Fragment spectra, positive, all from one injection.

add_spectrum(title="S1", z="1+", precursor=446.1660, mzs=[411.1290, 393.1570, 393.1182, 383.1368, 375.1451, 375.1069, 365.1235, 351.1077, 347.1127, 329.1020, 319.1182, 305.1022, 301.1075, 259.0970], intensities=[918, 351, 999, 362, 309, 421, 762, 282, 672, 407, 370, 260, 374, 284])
Ion C19H28NO11+, likely [M+NH4]+ of C19H24O11; structure open. Estimated probability 0.97. Retention 203 s.
Peak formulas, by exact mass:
  301.1075: C17H17O5+
  305.1022: C16H17O6+
  319.1182: C17H19O6+
  329.1020: C18H17O6+
  347.1127: C18H19O7+
  351.1077: C17H19O8+
  365.1235: C18H21O8+
  375.1069: C19H19O8+
  393.1182: C19H21O9+
  411.1290: C19H23O10+

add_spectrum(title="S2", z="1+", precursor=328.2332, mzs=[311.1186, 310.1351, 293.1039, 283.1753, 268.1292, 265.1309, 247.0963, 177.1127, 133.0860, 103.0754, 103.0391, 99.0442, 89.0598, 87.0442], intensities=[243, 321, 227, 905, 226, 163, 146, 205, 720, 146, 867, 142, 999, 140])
Ion C14H34NO7+, likely [M+NH4]+ of C14H30O7; structure open. Likely class: Organooxygen compounds. Estimated probability 0.93. Retention 178 s.
Peak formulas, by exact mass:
  87.0442: C4H7O2+
  89.0598: C4H9O2+
  99.0442: C5H7O2+
  103.0391: C4H7O3+
  103.0754: C5H11O2+
  133.0860: C6H13O3+
  177.1127: C8H17O4+
  283.1753: C12H27O7+

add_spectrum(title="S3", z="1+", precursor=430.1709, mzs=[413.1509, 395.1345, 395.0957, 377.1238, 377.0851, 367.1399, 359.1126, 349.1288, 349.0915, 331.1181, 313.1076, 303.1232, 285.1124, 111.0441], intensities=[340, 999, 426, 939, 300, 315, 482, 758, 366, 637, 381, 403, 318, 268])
Ion C19H28NO10+, likely [M+NH4]+ of C19H24O10; structure open. Estimated probability 0.99. Retention 198 s.
Peak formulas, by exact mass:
  111.0441: C6H7O2+
  285.1124: C17H17O4+
  303.1232: C17H19O5+
  313.1076: C18H17O5+
  331.1181: C18H19O6+
  349.0915: C17H17O8+
  349.1288: C18H21O7+
  359.1126: C19H19O7+
  367.1399: C18H23O8+
  377.1238: C19H21O8+
  395.1345: C19H23O9+

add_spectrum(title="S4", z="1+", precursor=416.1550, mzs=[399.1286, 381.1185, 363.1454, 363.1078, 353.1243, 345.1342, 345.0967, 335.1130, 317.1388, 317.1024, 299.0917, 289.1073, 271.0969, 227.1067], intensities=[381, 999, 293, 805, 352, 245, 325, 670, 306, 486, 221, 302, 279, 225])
Ion C18H26NO10+, likely [M+NH4]+ of C18H22O10; structure open. Estimated probability 0.98. Retention 174 s.
Peak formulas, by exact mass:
  227.1067: C15H15O2+
  271.0969: C16H15O4+
  289.1073: C16H17O5+
  299.0917: C17H15O5+
  317.1024: C17H17O6+
  335.1130: C17H19O7+
  345.0967: C18H17O7+
  353.1243: C17H21O8+
  363.1078: C18H19O8+
  381.1185: C18H21O9+
  399.1286: C18H23O10+

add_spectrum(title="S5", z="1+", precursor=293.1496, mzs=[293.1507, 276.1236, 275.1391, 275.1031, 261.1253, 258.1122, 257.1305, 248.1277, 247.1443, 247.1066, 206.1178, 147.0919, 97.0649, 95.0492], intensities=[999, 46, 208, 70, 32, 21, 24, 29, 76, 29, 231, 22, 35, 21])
Ion formula C15H21N2O4+; adduct and structure open. Estimated probability 0.99. Retention 179 s.
Peak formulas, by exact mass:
  95.0492: C6H7O+
  97.0649: C6H9O+
  147.0919: C9H11N2+
  206.1178: C12H16NO2+
  247.1443: C14H19N2O2+
  248.1277: C14H18NO3+
  258.1122: C15H16NO3+
  275.1391: C15H19N2O3+
  276.1236: C15H18NO4+
  293.1507: C15H21N2O4+ precursor

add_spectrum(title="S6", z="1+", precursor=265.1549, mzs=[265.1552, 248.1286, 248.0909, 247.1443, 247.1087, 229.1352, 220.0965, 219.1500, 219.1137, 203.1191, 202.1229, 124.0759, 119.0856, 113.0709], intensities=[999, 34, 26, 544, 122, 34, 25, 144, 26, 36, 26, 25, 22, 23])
Ion formula C14H21N2O3+; adduct and structure open. Estimated probability 1.00. Retention 186 s.
Peak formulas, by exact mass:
  113.0709: C5H9N2O+
  119.0856: C9H11+
  124.0759: C7H10NO+
  202.1229: C13H16NO+
  219.1137: C12H15N2O2+
  219.1500: C13H19N2O+
  220.0965: C12H14NO3+
  247.1443: C14H19N2O2+
  248.1286: C14H18NO3+
  265.1552: C14H21N2O3+ precursor

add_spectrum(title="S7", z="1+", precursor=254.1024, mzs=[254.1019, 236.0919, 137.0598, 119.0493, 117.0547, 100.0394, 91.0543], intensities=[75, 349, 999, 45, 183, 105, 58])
Ion C12H16NO5+, likely [M+H]+ of C12H15NO5; structure open. Likely class: Phenols. Estimated probability 0.97. Retention 178 s.
Chance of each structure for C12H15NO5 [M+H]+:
  0.23 4-[2-(3,4-dihydroxyphenyl)ethylamino]-4-oxobutanoic acid, O=C(O)CCC(=O)NCCc1ccc(O)c(O)c1 (in silico)
  0.77 not listed
Peak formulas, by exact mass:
  91.0543: C7H7+
  100.0394: C4H6NO2+
  117.0547: C5H9O3+
  119.0493: C8H7O+
  137.0598: C8H9O2+
  236.0919: C12H14NO4+
  254.1019: C12H16NO5+ precursor

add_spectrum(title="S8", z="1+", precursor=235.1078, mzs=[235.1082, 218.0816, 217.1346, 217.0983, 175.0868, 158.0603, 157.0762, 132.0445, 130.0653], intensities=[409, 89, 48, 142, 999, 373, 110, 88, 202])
Ion C12H15N2O3+, likely [M+H]+ of C12H14N2O3; structure open. Estimated probability 0.92. Retention 171 s.
Chance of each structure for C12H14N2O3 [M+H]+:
  0.15 COC(=O)C(N)CC1C(=O)Nc2ccccc21 (in silico)
  0.05 COC(=O)CC1c2ccccc2NC(=O)C1N
  0.05 COC(=O)C1CC2c3ccccc3NOC2N1
  0.05 COC(=O)C1CC2(O)c3ccccc3NC2N1
  0.70 not listed
Peak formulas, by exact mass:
  130.0653: C9H8N+
  132.0445: C8H6NO+
  157.0762: C10H9N2+
  158.0603: C10H8NO+
  175.0868: C10H11N2O+
  217.0983: C12H13N2O2+
  218.0816: C12H12NO3+
  235.1082: C12H15N2O3+ precursor

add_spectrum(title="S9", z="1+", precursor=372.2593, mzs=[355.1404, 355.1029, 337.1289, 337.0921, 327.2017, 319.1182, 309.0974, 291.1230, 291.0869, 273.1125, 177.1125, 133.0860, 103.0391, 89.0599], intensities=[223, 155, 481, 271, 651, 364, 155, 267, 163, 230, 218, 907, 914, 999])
Ion C16H38NO8+, likely [M+NH4]+ of C16H34O8; structure open. Likely class: Organooxygen compounds. Estimated probability 0.93. Retention 201 s.
Peak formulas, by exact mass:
  89.0599: C4H9O2+
  103.0391: C4H7O3+
  133.0860: C6H13O3+
  177.1125: C8H17O4+
  327.2017: C14H31O8+

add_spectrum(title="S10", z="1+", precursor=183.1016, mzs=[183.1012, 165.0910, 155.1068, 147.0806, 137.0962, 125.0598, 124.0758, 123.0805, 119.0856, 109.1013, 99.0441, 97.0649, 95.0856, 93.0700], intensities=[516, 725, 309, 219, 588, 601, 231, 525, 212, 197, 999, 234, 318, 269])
Ion formula C10H15O3+; adduct and structure open. Estimated probability 1.00. Retention 190 s.
Peak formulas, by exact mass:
  93.0700: C7H9+
  95.0856: C7H11+
  97.0649: C6H9O+
  99.0441: C5H7O2+
  109.1013: C8H13+
  119.0856: C9H11+
  123.0805: C8H11O+
  125.0598: C7H9O2+
  137.0962: C9H13O+
  147.0806: C10H11O+
  155.1068: C9H15O2+
  165.0910: C10H13O2+
  183.1012: C10H15O3+ precursor

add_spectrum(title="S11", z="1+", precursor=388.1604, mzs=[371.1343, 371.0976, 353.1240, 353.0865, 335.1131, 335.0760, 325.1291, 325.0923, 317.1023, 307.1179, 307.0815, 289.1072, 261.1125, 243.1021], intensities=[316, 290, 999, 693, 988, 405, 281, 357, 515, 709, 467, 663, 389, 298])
Ion C17H26NO9+, likely [M+NH4]+ of C17H22O9; structure open. Estimated probability 0.99. Retention 169 s.
Peak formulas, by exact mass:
  243.1021: C15H15O3+
  261.1125: C15H17O4+
  289.1072: C16H17O5+
  307.0815: C15H15O7+
  307.1179: C16H19O6+
  317.1023: C17H17O6+
  325.0923: C15H17O8+
  325.1291: C16H21O7+
  335.1131: C17H19O7+
  353.1240: C17H21O8+
  371.1343: C17H23O9+

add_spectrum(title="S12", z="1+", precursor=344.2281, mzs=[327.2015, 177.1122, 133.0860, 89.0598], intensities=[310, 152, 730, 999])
Best structure, with high confidence: heptaethylene glycol, OCCOCCOCCOCCOCCOCCOCCO (C14H30O8, [M+NH4]+). Likely class: Organooxygen compounds. Estimated probability 0.96. Retention 191 s.
Chance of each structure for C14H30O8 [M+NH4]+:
  0.96 heptaethylene glycol, OCCOCCOCCOCCOCCOCCOCCO
  0.04 not listed
Peak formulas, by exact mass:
  89.0598: C4H9O2+ (*CCOCCO)
  133.0860: C6H13O3+ (*CCOCCOCCO)
  177.1122: C8H17O4+ (*CCOCCOCCOCCO)
  327.2015: C14H31O8+

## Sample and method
Source given for the study: environmental samples
Mass spectrometer: Q Exactive
Study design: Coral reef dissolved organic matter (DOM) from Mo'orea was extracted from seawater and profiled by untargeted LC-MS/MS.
Method: Q Exactive LC-MS/MS, PPL extract
Setting: coral reef, Mo'orea
Material: seawater DOM (PPL extract)
Study: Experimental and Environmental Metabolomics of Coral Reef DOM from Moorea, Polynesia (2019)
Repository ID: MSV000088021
